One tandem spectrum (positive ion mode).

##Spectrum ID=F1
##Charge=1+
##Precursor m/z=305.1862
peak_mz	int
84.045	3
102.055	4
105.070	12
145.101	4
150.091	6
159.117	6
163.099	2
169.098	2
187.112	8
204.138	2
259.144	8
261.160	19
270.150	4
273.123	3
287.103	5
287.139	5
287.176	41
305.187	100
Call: The ion is C17H25N2O3+. Confidence 0.95. It comes off at 2.2 min.
Fragment ions: 84.045 C4H6NO+; 102.055 C4H8NO2+; 105.070 C8H9+; 145.101 C11H13+; 150.091 C9H12NO+; 159.117 C12H15+; 169.098 C8H13N2O2+; 187.112 C13H15O+; 204.138 C13H18NO+; 259.144 C15H19N2O2+ (C2H6O lost); 261.160 C15H21N2O2+ (C2H4O lost); 270.150 C17H20NO2+ (H2O + NH3 lost); 287.176 C17H23N2O2+ (H2O lost); 305.187 C17H25N2O3+ precursor

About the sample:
Source given for the study: Ocean Environmental Samples
Acquired on: Q Exactive
Run details: method: Q Exactive LC-MS
Study: 220420 PlumesBlooms EnvMetabOrbi
